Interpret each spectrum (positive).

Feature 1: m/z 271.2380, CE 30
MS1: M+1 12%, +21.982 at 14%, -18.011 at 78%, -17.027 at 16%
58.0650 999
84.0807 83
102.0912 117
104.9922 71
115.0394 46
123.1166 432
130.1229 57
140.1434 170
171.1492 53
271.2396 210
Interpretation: Likely formula C15H30N2O2 ([M+H]+, ion C15H31N2O2+). RT = 0.7 min.
Annotated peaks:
- m/z 271.2396 C15H31N2O2+ precursor
- m/z 171.1492 C9H19N2O+
- m/z 140.1434 C9H18N+
- m/z 130.1229 C7H16NO+
- m/z 123.1166 C9H15+
- m/z 102.0912 C5H12NO+
- m/z 84.0807 C5H10N+
- m/z 58.0650 C3H8N+

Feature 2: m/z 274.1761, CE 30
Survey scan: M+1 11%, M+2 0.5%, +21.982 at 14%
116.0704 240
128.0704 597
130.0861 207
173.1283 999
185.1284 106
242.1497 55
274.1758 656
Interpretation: Ion formula probably C12H24N3O4+. RT = 0.8 min.
Annotated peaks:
- m/z 274.1758 C12H24N3O4+ precursor
- m/z 242.1497 C11H20N3O3+
- m/z 185.1284 C9H17N2O2+
- m/z 173.1283 C8H17N2O2+
- m/z 130.0861 C6H12NO2+
- m/z 128.0704 C6H10NO2+
- m/z 116.0704 C5H10NO2+

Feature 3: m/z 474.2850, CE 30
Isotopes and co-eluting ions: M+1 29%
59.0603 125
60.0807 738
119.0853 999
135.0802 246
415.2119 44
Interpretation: Precursor ion composition C27H40NO6+; no structure assigned. RT = 0.8 min.
Annotated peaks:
- m/z 415.2119 C24H31O6+
- m/z 135.0802 C9H11O+
- m/z 119.0853 C9H11+
- m/z 60.0807 C3H10N+

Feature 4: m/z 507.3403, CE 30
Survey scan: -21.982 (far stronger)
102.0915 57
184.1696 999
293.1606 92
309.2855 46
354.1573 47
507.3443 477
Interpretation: Likely formula C26H48N2O6 ([M+Na]+, ion C26H48N2NaO6+). Another ion of the same compound would help confirm this. RT = 0.8 min.
Annotated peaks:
- m/z 507.3443 C26H48N2NaO6+ precursor
- m/z 184.1696 C11H22NO+
- m/z 102.0915 C5H12NO+

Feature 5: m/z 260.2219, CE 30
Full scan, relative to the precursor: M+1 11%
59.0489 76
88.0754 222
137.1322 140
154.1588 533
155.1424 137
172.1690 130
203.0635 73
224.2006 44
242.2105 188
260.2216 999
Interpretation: Likely formula C14H29NO3 ([M+H]+, ion C14H30NO3+). RT = 0.8 min.
Annotated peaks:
- m/z 260.2216 C14H30NO3+ precursor
- m/z 242.2105 C14H28NO2+
- m/z 224.2006 C14H26NO+
- m/z 172.1690 C10H22NO+
- m/z 155.1424 C10H19O+
- m/z 154.1588 C10H20N+
- m/z 137.1322 C10H17+
- m/z 88.0754 C4H10NO+
- m/z 59.0489 C3H7O+

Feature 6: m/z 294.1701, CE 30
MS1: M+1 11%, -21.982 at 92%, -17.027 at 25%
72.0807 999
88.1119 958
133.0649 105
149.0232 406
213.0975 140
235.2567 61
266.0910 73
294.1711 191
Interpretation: Composition C16H24NO4+; not identified further. Another ion of the same compound would help confirm this. RT = 0.9 min.
Annotated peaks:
- m/z 294.1711 C16H24NO4+ precursor
- m/z 149.0232 C8H5O3+
- m/z 133.0649 C9H9O+

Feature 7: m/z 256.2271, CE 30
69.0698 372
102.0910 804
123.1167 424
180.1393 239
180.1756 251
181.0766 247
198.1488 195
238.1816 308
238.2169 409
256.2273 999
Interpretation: Composition C15H30NO2+; not identified further. RT = 0.9 min.
Annotated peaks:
- m/z 256.2273 C15H30NO2+ precursor
- m/z 238.2169 C15H28NO+
- m/z 198.1488 C11H20NO2+
- m/z 123.1167 C9H15+
- m/z 102.0910 C5H12NO+
- m/z 69.0698 C5H9+

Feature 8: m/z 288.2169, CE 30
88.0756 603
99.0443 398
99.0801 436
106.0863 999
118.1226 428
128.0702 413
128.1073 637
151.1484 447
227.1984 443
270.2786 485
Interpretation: Composition C15H30NO4+; not identified further. RT = 0.9 min.
Annotated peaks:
- m/z 151.1484 C11H19+
- m/z 99.0801 C6H11O+
- m/z 99.0443 C5H7O2+

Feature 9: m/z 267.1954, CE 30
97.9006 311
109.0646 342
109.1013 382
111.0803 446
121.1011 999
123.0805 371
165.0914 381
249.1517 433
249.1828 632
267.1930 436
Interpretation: Composition C16H27O3+; not identified further. RT = 0.9 min.
Annotated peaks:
- m/z 267.1930 C16H27O3+ precursor
- m/z 165.0914 C10H13O2+
- m/z 123.0805 C8H11O+
- m/z 121.1011 C9H13+
- m/z 111.0803 C7H11O+
- m/z 109.1013 C8H13+
- m/z 109.0646 C7H9O+

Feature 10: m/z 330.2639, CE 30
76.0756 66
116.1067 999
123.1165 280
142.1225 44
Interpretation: Composition C18H36NO4+; not identified further. RT = 0.9 min.
Annotated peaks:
- m/z 142.1225 C8H16NO+
- m/z 123.1165 C9H15+
- m/z 116.1067 C6H14NO+
- m/z 76.0756 C3H10NO+

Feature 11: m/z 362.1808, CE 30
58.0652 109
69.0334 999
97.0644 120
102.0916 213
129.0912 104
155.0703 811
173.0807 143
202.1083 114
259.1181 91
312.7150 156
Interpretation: Composition C16H28NO8+; not identified further. RT = 0.9 min.
Annotated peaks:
- m/z 259.1181 C12H19O6+
- m/z 173.0807 C8H13O4+
- m/z 155.0703 C8H11O3+
- m/z 129.0912 C7H13O2+
- m/z 97.0644 C6H9O+
- m/z 69.0334 C4H5O+

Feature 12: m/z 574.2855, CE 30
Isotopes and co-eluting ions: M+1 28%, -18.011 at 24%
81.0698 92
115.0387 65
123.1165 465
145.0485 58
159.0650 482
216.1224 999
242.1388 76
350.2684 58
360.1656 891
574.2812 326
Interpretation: Ion formula probably C27H44NO12+. RT = 1.0 min.
Annotated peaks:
- m/z 574.2812 C27H44NO12+ precursor
- m/z 360.1656 C16H26NO8+
- m/z 350.2684 C21H36NO3+
- m/z 242.1388 C12H20NO4+
- m/z 216.1224 C10H18NO4+
- m/z 159.0650 C7H11O4+
- m/z 145.0485 C6H9O4+
- m/z 123.1165 C9H15+
- m/z 115.0387 C5H7O3+
- m/z 81.0698 C6H9+

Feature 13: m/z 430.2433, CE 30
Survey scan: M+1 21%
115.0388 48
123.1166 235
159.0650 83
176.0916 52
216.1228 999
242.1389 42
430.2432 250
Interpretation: Composition C21H36NO8+; not identified further. Likely class: Carboxylic acids and derivatives. RT = 1.1 min.
Annotated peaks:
- m/z 430.2432 C21H36NO8+ precursor
- m/z 242.1389 C12H20NO4+
- m/z 216.1228 C10H18NO4+
- m/z 176.0916 C7H14NO4+
- m/z 159.0650 C7H11O4+
- m/z 123.1166 C9H15+
- m/z 115.0388 C5H7O3+

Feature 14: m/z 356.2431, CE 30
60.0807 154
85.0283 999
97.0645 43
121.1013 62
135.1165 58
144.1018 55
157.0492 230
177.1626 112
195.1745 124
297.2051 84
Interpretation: Composition C19H34NO5+; not identified further. Likely class: Fatty Acyls. RT = 1.2 min.
Annotated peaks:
- m/z 297.2051 C17H29O4+
- m/z 195.1745 C13H23O+
- m/z 177.1626 C13H21+
- m/z 157.0492 C7H9O4+
- m/z 144.1018 C7H14NO2+
- m/z 135.1165 C10H15+
- m/z 121.1013 C9H13+
- m/z 97.0645 C6H9O+
- m/z 85.0283 C4H5O2+
- m/z 60.0807 C3H10N+

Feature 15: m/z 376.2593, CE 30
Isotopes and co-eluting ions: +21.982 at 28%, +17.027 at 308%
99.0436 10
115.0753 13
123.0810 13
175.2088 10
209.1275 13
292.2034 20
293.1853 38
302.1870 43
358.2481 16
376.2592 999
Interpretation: Composition C21H34N3O3+; not identified further. RT = 1.2 min.
Annotated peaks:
- m/z 376.2592 C21H34N3O3+ precursor
- m/z 358.2481 C21H32N3O2+
- m/z 302.1870 C19H26O3+•
- m/z 293.1853 C16H25N2O3+
- m/z 292.2034 C18H28O3+•
- m/z 209.1275 C11H17N2O2+
- m/z 123.0810 C8H11O+
- m/z 115.0753 C6H11O2+
- m/z 99.0436 C5H7O2+

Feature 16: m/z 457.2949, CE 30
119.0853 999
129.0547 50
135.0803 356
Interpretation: Formula only (level 4): ion C28H41O5+; adduct uncertain. RT = 1.2 min.
Annotated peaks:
- m/z 135.0803 C9H11O+
- m/z 129.0547 C6H9O3+
- m/z 119.0853 C9H11+

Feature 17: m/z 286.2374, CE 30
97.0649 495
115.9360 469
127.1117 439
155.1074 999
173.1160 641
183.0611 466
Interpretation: Composition C16H32NO3+; not identified further. Another ion of the same compound would help confirm this. RT = 1.3 min.
Annotated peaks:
- m/z 173.1160 C9H17O3+
- m/z 155.1074 C9H15O2+
- m/z 127.1117 C8H15O+
- m/z 97.0649 C6H9O+

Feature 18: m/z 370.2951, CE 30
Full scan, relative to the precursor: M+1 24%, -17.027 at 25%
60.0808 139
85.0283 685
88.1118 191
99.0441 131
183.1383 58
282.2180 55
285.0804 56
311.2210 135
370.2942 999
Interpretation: [M+H]+ of CAR 14:1, C21H39NO4 (rule-based lipid annotation). Double-bond position and branching are not determined. RT = 1.3 min.
Annotated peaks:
- m/z 370.2942 C21H40NO4+ precursor
- m/z 311.2210 C18H31O4+
- m/z 183.1383 C11H19O2+
- m/z 99.0441 C5H7O2+
- m/z 88.1118 C5H14N+
- m/z 85.0283 C4H5O2+
- m/z 60.0808 C3H10N+

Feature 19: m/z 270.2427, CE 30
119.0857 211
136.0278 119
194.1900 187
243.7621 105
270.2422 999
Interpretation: Composition C16H32NO2+; not identified further. RT = 1.4 min.
Annotated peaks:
- m/z 270.2422 C16H32NO2+ precursor
- m/z 194.1900 C13H24N+
- m/z 119.0857 C9H11+

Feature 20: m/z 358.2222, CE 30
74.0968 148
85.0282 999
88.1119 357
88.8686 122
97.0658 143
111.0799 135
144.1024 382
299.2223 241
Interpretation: Composition C18H32NO6+; not identified further. Likely class: Fatty Acyls. RT = 1.4 min.
Annotated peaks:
- m/z 144.1024 C7H14NO2+
- m/z 111.0799 C7H11O+
- m/z 88.1119 C5H14N+
- m/z 85.0282 C4H5O2+
- m/z 74.0968 C4H12N+

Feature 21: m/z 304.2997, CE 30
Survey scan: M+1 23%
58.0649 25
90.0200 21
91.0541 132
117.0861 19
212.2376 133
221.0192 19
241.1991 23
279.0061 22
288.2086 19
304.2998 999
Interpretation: Benzododecinium, CCCCCCCCCCCC[N+](C)(C)Cc1ccccc1 or a close isomer (C21H38N, [M]+). Likely class: Benzene and substituted derivatives. RT = 1.4 min.
Candidates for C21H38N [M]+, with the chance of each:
- 0.92 Benzododecinium, CCCCCCCCCCCC[N+](C)(C)Cc1ccccc1
- 0.08 something else
Annotated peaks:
- m/z 304.2998 C21H38N+ precursor
- m/z 212.2376 C14H30N+
- m/z 91.0541 C7H7+
- m/z 58.0649 C3H8N+

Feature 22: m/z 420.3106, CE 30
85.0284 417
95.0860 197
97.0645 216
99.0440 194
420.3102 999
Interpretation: Composition C25H42NO4+; not identified further. RT = 1.5 min.
Annotated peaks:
- m/z 420.3102 C25H42NO4+ precursor
- m/z 99.0440 C5H7O2+
- m/z 97.0645 C6H9O+
- m/z 95.0860 C7H11+
- m/z 85.0284 C4H5O2+

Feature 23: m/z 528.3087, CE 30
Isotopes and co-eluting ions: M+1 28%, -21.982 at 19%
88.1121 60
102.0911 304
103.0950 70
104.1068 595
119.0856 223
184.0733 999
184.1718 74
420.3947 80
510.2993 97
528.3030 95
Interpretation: LPC 19:5, C27H46NO7P, [M+H]+; lysophosphatidylcholine by its class-specific fragments. The chain is known only by its carbons and double bonds. RT = 1.5 min.
Annotated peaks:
- m/z 528.3030 C27H47NO7P+ precursor
- m/z 184.0733 C5H15NO4P+
- m/z 119.0856 C9H11+
- m/z 104.1068 C5H14NO+
- m/z 102.0911 C5H12NO+
- m/z 88.1121 C5H14N+

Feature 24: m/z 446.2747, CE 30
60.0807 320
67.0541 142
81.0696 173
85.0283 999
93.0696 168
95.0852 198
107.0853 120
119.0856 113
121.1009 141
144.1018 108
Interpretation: Likely formula C22H39NO8 ([M+H]+, ion C22H40NO8+). Likely class: Fatty Acyls. RT = 1.7 min.
Annotated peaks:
- m/z 144.1018 C7H14NO2+
- m/z 121.1009 C9H13+
- m/z 119.0856 C9H11+
- m/z 107.0853 C8H11+
- m/z 95.0852 C7H11+
- m/z 93.0696 C7H9+
- m/z 85.0283 C4H5O2+
- m/z 81.0696 C6H9+
- m/z 67.0541 C5H7+
- m/z 60.0807 C3H10N+

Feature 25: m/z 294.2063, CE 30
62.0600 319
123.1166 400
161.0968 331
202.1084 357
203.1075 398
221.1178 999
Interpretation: Composition C17H28NO3+; not identified further. RT = 1.8 min.
Annotated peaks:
- m/z 221.1178 C13H17O3+
- m/z 123.1166 C9H15+

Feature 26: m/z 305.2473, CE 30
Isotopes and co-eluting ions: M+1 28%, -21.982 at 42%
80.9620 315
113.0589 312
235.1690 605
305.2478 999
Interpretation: Composition C20H33O2+; not identified further. RT = 1.8 min.
Annotated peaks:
- m/z 305.2478 C20H33O2+ precursor
- m/z 235.1690 C15H23O2+
- m/z 113.0589 C6H9O2+

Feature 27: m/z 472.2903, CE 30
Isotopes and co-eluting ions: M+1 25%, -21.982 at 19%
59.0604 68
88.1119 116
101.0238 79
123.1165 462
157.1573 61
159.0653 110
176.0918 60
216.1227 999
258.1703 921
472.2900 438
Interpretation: The ion is best explained as C24H42NO8+. RT = 1.8 min.
Annotated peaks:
- m/z 472.2900 C24H42NO8+ precursor
- m/z 258.1703 C13H24NO4+
- m/z 216.1227 C10H18NO4+
- m/z 176.0918 C7H14NO4+
- m/z 159.0653 C7H11O4+
- m/z 123.1165 C9H15+
- m/z 101.0238 C4H5O3+

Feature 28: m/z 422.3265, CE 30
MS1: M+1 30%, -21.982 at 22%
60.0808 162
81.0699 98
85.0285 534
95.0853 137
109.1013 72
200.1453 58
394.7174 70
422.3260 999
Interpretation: Composition C25H44NO4+; not identified further. RT = 1.9 min.
Annotated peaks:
- m/z 422.3260 C25H44NO4+ precursor
- m/z 109.1013 C8H13+
- m/z 95.0853 C7H11+
- m/z 85.0285 C4H5O2+
- m/z 81.0699 C6H9+
- m/z 60.0808 C3H10N+

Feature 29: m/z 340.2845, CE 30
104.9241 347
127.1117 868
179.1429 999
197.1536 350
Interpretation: Composition C20H38NO3+; not identified further. RT = 1.9 min.
Annotated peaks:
- m/z 197.1536 C12H21O2+
- m/z 179.1429 C12H19O+
- m/z 127.1117 C8H15O+

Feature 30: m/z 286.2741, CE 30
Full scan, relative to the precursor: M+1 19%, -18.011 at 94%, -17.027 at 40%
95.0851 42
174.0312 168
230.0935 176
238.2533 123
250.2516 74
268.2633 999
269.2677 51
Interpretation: Likely formula C17H35NO2 ([M+H]+, ion C17H36NO2+). Likely class: Organooxygen compounds. RT = 2.0 min.
Annotated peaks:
- m/z 268.2633 C17H34NO+
- m/z 250.2516 C17H32N+
- m/z 238.2533 C16H32N+
- m/z 95.0851 C7H11+

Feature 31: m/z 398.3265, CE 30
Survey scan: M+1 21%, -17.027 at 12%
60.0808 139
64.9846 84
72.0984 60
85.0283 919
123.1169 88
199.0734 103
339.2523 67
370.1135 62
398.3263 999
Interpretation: Lipid: CAR 16:1 (C23H43NO4, [M+H]+). Double-bond position and branching are not determined. RT = 2.0 min.
Annotated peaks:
- m/z 398.3263 C23H44NO4+ precursor
- m/z 339.2523 C20H35O4+
- m/z 123.1169 C9H15+
- m/z 85.0283 C4H5O2+
- m/z 60.0808 C3H10N+

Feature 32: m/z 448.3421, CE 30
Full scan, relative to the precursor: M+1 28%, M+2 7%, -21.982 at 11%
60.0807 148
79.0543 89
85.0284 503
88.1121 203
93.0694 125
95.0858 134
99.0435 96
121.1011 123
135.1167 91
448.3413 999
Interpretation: Level 3: C27H45NO4 | [M+H]+ | CAR 20:4 or isomer. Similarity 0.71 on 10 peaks. RT = 2.0 min.
Annotated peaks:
- m/z 448.3413 C27H46NO4+ precursor
- m/z 135.1167 C10H15+
- m/z 121.1011 C9H13+
- m/z 95.0858 C7H11+
- m/z 93.0694 C7H9+
- m/z 85.0284 C4H5O2+
- m/z 79.0543 C6H7+
- m/z 60.0807 C3H10N+

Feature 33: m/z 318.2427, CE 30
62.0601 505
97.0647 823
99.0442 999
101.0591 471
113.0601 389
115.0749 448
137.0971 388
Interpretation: Composition C20H32NO2+; not identified further. RT = 2.1 min.
Candidates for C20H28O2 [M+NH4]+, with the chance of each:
- 0.08 Methandrostenolone, CC12C=CC(=O)C=C1CCC1C2CCC2(C)C1CCC2(C)O
- 0.92 something else
Annotated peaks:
- m/z 115.0749 C6H11O2+
- m/z 113.0601 C6H9O2+
- m/z 101.0591 C5H9O2+
- m/z 99.0442 C5H7O2+
- m/z 97.0647 C6H9O+
- m/z 62.0601 C2H8NO+

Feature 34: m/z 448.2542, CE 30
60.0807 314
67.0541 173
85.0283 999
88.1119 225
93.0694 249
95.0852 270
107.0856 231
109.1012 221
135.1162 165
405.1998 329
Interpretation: Composition C21H38NO9+; not identified further. RT = 2.1 min.
Annotated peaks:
- m/z 405.1998 C18H31NO9+•
- m/z 135.1162 C10H15+
- m/z 109.1012 C8H13+
- m/z 107.0856 C8H11+
- m/z 95.0852 C7H11+
- m/z 93.0694 C7H9+
- m/z 88.1119 C5H14N+
- m/z 85.0283 C4H5O2+
- m/z 67.0541 C5H7+
- m/z 60.0807 C3H10N+

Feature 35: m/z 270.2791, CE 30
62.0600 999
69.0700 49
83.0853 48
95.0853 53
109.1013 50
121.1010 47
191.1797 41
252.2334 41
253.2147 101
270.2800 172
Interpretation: Composition C17H36NO+; not identified further. RT = 2.2 min.
Candidates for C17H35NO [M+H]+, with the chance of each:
- 0.18 2-(pentadec-1-enylamino)ethanol, CCCCCCCCCCCCCC=CNCCO
- 0.82 something else
Annotated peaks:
- m/z 270.2800 C17H36NO+ precursor
- m/z 121.1010 C9H13+
- m/z 109.1013 C8H13+
- m/z 95.0853 C7H11+
- m/z 83.0853 C6H11+
- m/z 69.0700 C5H9+
- m/z 62.0600 C2H8NO+

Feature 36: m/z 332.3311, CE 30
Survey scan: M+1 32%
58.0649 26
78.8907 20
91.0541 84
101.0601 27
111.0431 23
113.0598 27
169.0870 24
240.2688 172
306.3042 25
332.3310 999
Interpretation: Benzyl-dimethyl-tetradecylammonium, CCCCCCCCCCCCCC[N+](C)(C)Cc1ccccc1 or a close isomer (C23H42N, [M]+). Likely class: Benzene and substituted derivatives. RT = 2.2 min.
Candidates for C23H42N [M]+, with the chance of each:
- 0.90 Benzyl-dimethyl-tetradecylammonium, CCCCCCCCCCCCCC[N+](C)(C)Cc1ccccc1
- 0.10 something else
Annotated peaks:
- m/z 332.3310 C23H42N+ precursor
- m/z 240.2688 C16H34N+
- m/z 91.0541 C7H7+
- m/z 58.0649 C3H8N+

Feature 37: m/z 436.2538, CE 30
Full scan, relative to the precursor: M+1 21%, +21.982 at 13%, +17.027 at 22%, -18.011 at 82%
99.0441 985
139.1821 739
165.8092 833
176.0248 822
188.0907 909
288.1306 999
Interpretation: Unknown. RT = 2.2 min

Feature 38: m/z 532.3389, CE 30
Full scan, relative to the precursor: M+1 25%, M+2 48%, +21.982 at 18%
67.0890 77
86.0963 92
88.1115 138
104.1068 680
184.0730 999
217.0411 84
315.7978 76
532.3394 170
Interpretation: Lipid: LPC 19:3 (C27H50NO7P, [M+H]+). RT = 2.4 min.
Annotated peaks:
- m/z 532.3394 C27H51NO7P+ precursor
- m/z 184.0730 C5H15NO4P+
- m/z 104.1068 C5H14NO+
- m/z 88.1115 C5H14N+
- m/z 86.0963 C5H12N+

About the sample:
Organism or sample type: Caenorhabditis elegans
Instrument: Thermo Orbitrap ID-X Tribrid
Medium: NGM plates with OP50, 51 mM NaCl
Time: day 1 adult
Genotype: wild type
Material: whole worms (day 1 adults)
Method: positive mode lipidomics, C18
This injection: sample source: C.Elegans tissue
Data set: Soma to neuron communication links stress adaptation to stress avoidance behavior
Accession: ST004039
